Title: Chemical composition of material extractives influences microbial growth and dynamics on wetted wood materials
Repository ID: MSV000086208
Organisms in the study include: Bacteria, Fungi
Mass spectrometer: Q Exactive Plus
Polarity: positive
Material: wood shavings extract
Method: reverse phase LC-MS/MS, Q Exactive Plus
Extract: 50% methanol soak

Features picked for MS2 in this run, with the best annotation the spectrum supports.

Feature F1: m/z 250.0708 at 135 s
250.0706 100 C12H12NO5+ (precursor)
232.0957 3
232.0596 4 C12H10NO4+ loss of H2O
223.0790 6
222.0757 91 C11H12NO4+ loss of CO
204.0651 5 C11H10NO3+ loss of CH2O2
162.0991 3
161.0958 13
160.1246 1
149.0231 2
120.0569 2
118.0774 3
Result: Likely formula C12H11NO5 ([M+H]+, ion C12H12NO5+). Confidence 0.84.

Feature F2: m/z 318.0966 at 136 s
318.0976 24 C16H16NO6+ (precursor)
294.9745 6
293.2202 5
283.0596 26 C16H11O5+ loss of H2O + NH3
276.9654 7
272.0909 56 C15H14NO4+ loss of CH2O2
265.0512 6
258.0826 4
257.0805 100 C15H13O4+ loss of CH3NO2
255.0648 42 C15H11O4+ loss of CH5NO2
247.1337 4
243.0657 15 C14H11O4+ loss of C2H5NO2
242.0581 6
239.0700 23 C15H11O3+ loss of CH5NO3
235.1314 5
232.9743 33
230.9584 6
229.1226 4
213.9794 12
213.9586 5
211.0741 5 C14H11O2+ loss of C2H5NO4
207.1007 6
177.0425 5
162.0555 19 C9H8NO2+ loss of C7H8O4
161.0964 7 C11H13O+ loss of C5H3NO5
158.9740 51
150.0549 7 C8H8NO2+ loss of C8H8O4
147.0437 30 C9H7O2+ loss of C7H9NO4
144.9582 4
130.9792 6
128.9635 7
127.9791 6
123.0440 76 C7H7O2+ loss of C9H9NO4
116.9632 6
113.9638 5
100.9683 7
Result: Likely formula C16H15NO6 ([M+H]+, ion C16H16NO6+). Confidence 0.94.
Ranked candidates for C16H15NO6 [M+H]+: O=C(O)C1Cc2cc(O)c(O)cc2C(c2ccc(O)c(O)c2)N1 (26%); something else (74%)

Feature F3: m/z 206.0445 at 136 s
206.0445 100 C10H8NO4+ (precursor)
189.0373 1
188.0703 3
188.0339 14 C10H6NO3+ loss of H2O
179.0532 3
178.0496 71 C9H8NO3+ loss of CO
160.0391 9 C9H6NO2+ loss of CH2O2
Result: The ion is C10H8NO4+. Likely class: Quinolines and derivatives. Confidence 1.00.

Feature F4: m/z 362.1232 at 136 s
301.1064 3
296.9727 4
269.0802 3
257.0787 4
208.8033 3
208.0603 27 C10H10NO4+ loss of C8H10O3
190.0497 17 C10H8NO3+ loss of C8H12O4
167.0701 41 C9H11O3+ loss of C9H9NO4
167.0343 6 C8H7O4+ loss of C10H13NO3
164.0706 13 C9H10NO2+ loss of C9H10O5
163.0584 4
162.0548 100 C9H8NO2+
153.0188 3
147.0440 3
135.0433 3
65.9680 2
Result: Likely formula C18H19NO7 ([M+H]+, ion C18H20NO7+). Likely class: Tetrahydroisoquinolines. Confidence 0.93.
Ranked candidates for C18H19NO7 [M+H]+: COc1cc(C2NC(C(=O)O)Cc3cc(O)c(O)cc32)cc(OC)c1O (in silico) (16%); something else (84%)

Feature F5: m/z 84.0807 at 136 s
84.0805 100 C5H10N+ (precursor)
67.0541 22 C5H7+ loss of NH3
67.0164 18
56.0497 17 C3H6N+ loss of C2H4
55.0543 56 C4H7+ loss of CH3N
Result: The ion is C5H10N+. Confidence 1.00.

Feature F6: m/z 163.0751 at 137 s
163.0750 14 C10H11O2+ (precursor)
155.0596 1
146.0680 10
145.0645 100 C10H9O+ loss of H2O
127.0749 3
121.0646 8 C8H9O+ loss of C2H2O
117.0696 10 C9H9+ loss of CH2O2
105.0333 13 C7H5O+ loss of C3H6O
101.9642 1
89.0594 5
85.0646 2
85.0282 8 C4H5O2+ loss of C6H6
84.9594 3
81.0696 1
73.0645 1
73.0283 2
57.0701 3
Result: Likely formula C10H10O2 ([M+H]+, ion C10H11O2+). Confidence 0.90.
Ranked candidates for C10H10O2 [M+H]+: Benzoylacetone, CC(=O)CC(=O)c1ccccc1 (35%); 3-methoxy-2,3-dihydroinden-1-one, COC1CC(=O)c2ccccc21 (4%); something else (61%)

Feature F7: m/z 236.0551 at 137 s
236.0548 100 C11H10NO5+ (precursor)
234.2965 1
218.0444 6 C11H8NO4+ loss of H2O
209.0631 1
208.0600 20 C10H10NO4+ loss of CO
191.0530 3
190.0495 46 C10H8NO3+ loss of CH2O2
189.0203 1
174.0544 2
162.0547 1
89.0593 1
Result: Likely formula C11H9NO5 ([M+H]+, ion C11H10NO5+). Confidence 0.98.

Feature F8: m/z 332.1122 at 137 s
332.1122 1 C17H18NO6+ (precursor)
286.1071 3
286.0747 1
269.0829 1
222.0770 1
208.0604 25 C10H10NO4+ loss of C7H8O2
191.0522 1
190.0497 21 C10H8NO3+ loss of C7H10O3
164.0702 11 C9H10NO2+ loss of C8H8O4
163.0585 5
162.0548 100 C9H8NO2+ loss of C8H10O4
152.0704 3
149.0600 4 C9H9O2+ loss of C8H9NO4
147.0437 1
146.0598 4
138.0629 2
137.0596 66 C8H9O2+ loss of C9H9NO4
135.0438 3
98.9840 2
Result: Likely formula C17H17NO6 ([M+H]+, ion C17H18NO6+). Confidence 0.99.

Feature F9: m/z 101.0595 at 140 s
101.0597 47 C5H9O2+ (precursor)
89.0019 3
85.0282 6 C4H5O2+ loss of CH4
84.0527 4
84.0442 4
83.0855 18
83.0491 100 C5H7O+ loss of H2O
82.0731 3
79.0177 4
74.0964 25
74.0598 10
73.0647 3
73.0284 6 C3H5O2+ loss of C2H4
72.0804 2
70.9801 2
70.0126 26
61.0397 4
61.0286 4
61.0073 15
60.9578 2
60.0445 6
59.0494 37 C3H7O+ loss of C2H2O
58.0654 9
56.9651 43
55.0545 76 C4H7+ loss of CH2O2
55.0178 4
Result: The ion is C5H9O2+. Possibly formed in the source. Confidence 1.00.

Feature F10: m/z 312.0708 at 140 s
294.0977 1
266.0650 10 C12H12NO6+ loss of CH2O2
253.0531 8
252.0498 100 C11H10NO6+ loss of C2H4O2
230.0821 1
220.0621 1
206.0445 13 C10H8NO4+ loss of C3H6O4
178.0505 2
176.0701 2
164.0346 3
162.0549 5 C9H8NO2+ loss of C4H6O6
149.0231 32 C8H5O3+ loss of C5H9NO5
123.0439 1
91.0541 66 C7H7+
Result: Likely formula C13H13NO8 ([M+H]+, ion C13H14NO8+). Likely class: Carboxylic acids and derivatives. Confidence 0.91.

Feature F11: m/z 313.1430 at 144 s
266.0643 2
253.0534 6
252.0496 24
206.0436 4
162.0548 1
150.0269 1
149.0230 47 C8H5O3+ loss of C11H16O
107.0487 1
92.0573 4
91.0540 100 C7H7+
Result: [M+H]+ of C19H20O4: Benzyl butyl phthalate, CCCCOC(=O)c1ccccc1C(=O)OCc1ccccc1, or an isomer much like it. Likely class: Benzene and substituted derivatives. Confidence 0.96.
Ranked candidates for C19H20O4 [M+H]+: Benzyl butyl phthalate, CCCCOC(=O)c1ccccc1C(=O)OCc1ccccc1 (47%); something else (53%)

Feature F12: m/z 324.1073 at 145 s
324.1072 35 C15H18NO7+ (precursor)
307.0642 5
306.0969 100 C15H16NO6+ loss of H2O
306.0603 87
301.9622 5
299.9697 4
288.0846 30 C15H14NO5+ loss of 2 H2O
288.0555 6
278.1019 49 C14H16NO5+ loss of CH2O2
278.0658 63 C13H12NO6+ loss of C2H6O
270.0756 23 C15H12NO4+ loss of 3 H2O
260.0924 29 C14H14NO4+ loss of CH2O2 + H2O
260.0558 27 C13H10NO5+ loss of C2H8O2
250.0708 7 C12H12NO5+ loss of C3H6O2
244.0587 4 C13H10NO4+ loss of C2H8O3
242.1248 5
242.0803 8 C14H12NO3+ loss of CH6O4
242.0452 6 C13H8NO4+ loss of C2H10O3
234.0391 8 C11H8NO5+ loss of C4H10O2
232.0599 71 C12H10NO4+ loss of C3H8O3
216.0650 5 C12H10NO3+ loss of C3H8O4
214.0853 8 C13H12NO2+ loss of C2H6O5
204.0658 24 C11H10NO3+ loss of C4H8O4
188.0710 6 C11H10NO2+ loss of C4H8O5
139.0380 4 C7H7O3+ loss of C8H11NO4
111.9817 4
72.0851 4
70.0651 3
55.0326 4
Result: Likely formula C15H17NO7 ([M+H]+, ion C15H18NO7+). Confidence 0.96.

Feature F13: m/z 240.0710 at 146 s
223.0438 14 C7H11O8+ loss of NH3
205.0345 11 C7H9O7+ loss of H2O + NH3
195.0649 3
194.0813 10
194.0444 7
187.0238 3
176.0703 11
163.0748 20
159.0287 46 C6H7O5+ loss of CH7NO3
150.0548 4
145.0128 4
143.0336 30 C6H7O4+ loss of CH7NO4
139.0386 10
131.0336 16 C5H7O4+ loss of C2H7NO4
129.0180 16 C5H5O4+ loss of C2H9NO4
127.9790 11
123.0436 3
119.0337 4 C4H7O4+ loss of C3H7NO4
115.0388 100 C5H7O3+ loss of C2H7NO5
113.9632 4
113.0231 7 C5H5O3+ loss of C2H9NO5
111.0074 37 C5H3O3+ loss of C2H11NO5
105.0334 34
103.0751 3
103.0388 9 C4H7O3+ loss of C3H7NO5
101.0233 16 C4H5O3+ loss of C3H9NO5
99.0439 50 C5H7O2+ loss of C2H7NO6
99.0075 19 C4H3O3+ loss of C3H11NO5
87.0439 13 C4H7O2+ loss of C3H7NO6
85.0283 55 C4H5O2+ loss of C3H9NO6
83.0126 54 C4H3O2+ loss of C3H11NO6
75.0438 10 C3H7O2+ loss of C4H7NO6
73.0283 3
72.0807 3
59.0493 13 C3H7O+ loss of C4H7NO7
55.0181 12 C3H3O+ loss of C4H11NO7
Result: Likely formula C7H10O8 ([M+NH4]+, ion C7H14NO8+). Confidence 0.99.

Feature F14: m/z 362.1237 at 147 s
316.0824 8 C16H14NO6+ loss of C2H6O
307.0742 2
269.0795 3
228.2416 2
222.0748 2
208.0605 24 C10H10NO4+ loss of C8H10O3
190.0497 15 C10H8NO3+ loss of C8H12O4
167.0699 47 C9H11O3+ loss of C9H9NO4
167.0331 3
164.0703 13 C9H10NO2+ loss of C9H10O5
163.0578 4
162.0547 100 C9H8NO2+
153.0176 13 C7H5O4+
147.0438 3
146.0598 2
135.0440 2
123.0439 3
Result: Likely formula C18H19NO7 ([M+H]+, ion C18H20NO7+). Likely class: Tetrahydroisoquinolines. Confidence 0.93.
Ranked candidates for C18H19NO7 [M+H]+: COc1cc(C2NC(C(=O)O)Cc3cc(O)c(O)cc32)cc(OC)c1O (in silico) (16%); something else (84%)

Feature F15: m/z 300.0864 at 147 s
300.0870 51 C16H14NO5+ (precursor)
283.0808 13
282.0758 100 C16H12NO4+ loss of H2O
236.0712 14 C15H10NO2+ loss of CH2O2 + H2O
189.1270 4
164.0706 11 C9H10NO2+ loss of C7H4O3
162.0548 36 C9H8NO2+ loss of C7H6O3
107.0491 7 C7H7O+ loss of C9H7NO4
105.0183 7 C3H5O4+ loss of C13H9NO
89.0597 15
51.9225 2
Result: Likely formula C16H13NO5 ([M+H]+, ion C16H14NO5+). Confidence 0.88.

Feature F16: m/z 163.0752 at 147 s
163.0752 14 C10H11O2+ (precursor)
146.0682 9
145.0646 100 C10H9O+ loss of H2O
135.0441 1
131.0490 1
121.0647 6 C8H9O+ loss of C2H2O
117.0697 11 C9H9+ loss of CH2O2
105.0334 13 C7H5O+ loss of C3H6O
103.0389 2
89.0597 7
85.0282 1
84.9596 5
73.0282 2
57.0701 4
55.0543 2
Result: The ion is C10H11O2+. Confidence 1.00.

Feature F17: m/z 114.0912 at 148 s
114.0914 100 C6H12NO+ (precursor)
97.0648 9 C6H9O+ loss of NH3
96.0809 5 C6H10N+ loss of H2O
87.0439 1
83.0128 3
79.0542 9 C6H7+ loss of H2O + NH3
77.0385 1
73.0648 3 C4H9O+ loss of C2H3N
72.9371 6
69.0700 12 C5H9+ loss of CH3NO
69.0336 1 C4H5O+ loss of C2H7N
68.0494 1 C4H6N+ loss of C2H6O
67.0544 2 C5H7+ loss of CH5NO
59.0492 1 C3H7O+ loss of C3H5N
57.0337 1 C3H5O+ loss of C3H7N
55.0182 10 C3H3O+ loss of C3H9N
Result: The ion is C6H12NO+. Confidence 1.00.

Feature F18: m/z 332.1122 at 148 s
332.1117 3 C17H18NO6+ (precursor)
296.0633 2
286.1069 2
269.0804 2
222.0761 2
209.0637 2
208.0602 25 C10H10NO4+ loss of C7H8O2
196.0603 1
190.0496 20 C10H8NO3+ loss of C7H10O3
164.0702 13 C9H10NO2+ loss of C8H8O4
163.0586 6
162.0547 100 C9H8NO2+ loss of C8H10O4
161.0585 1
152.0703 2
149.0596 2
147.0440 1
146.0600 3
138.0625 3
137.0596 69 C8H9O2+ loss of C9H9NO4
135.0437 4
118.0654 1
98.9838 1
Result: Likely formula C17H17NO6 ([M+H]+, ion C17H18NO6+). Confidence 0.99.
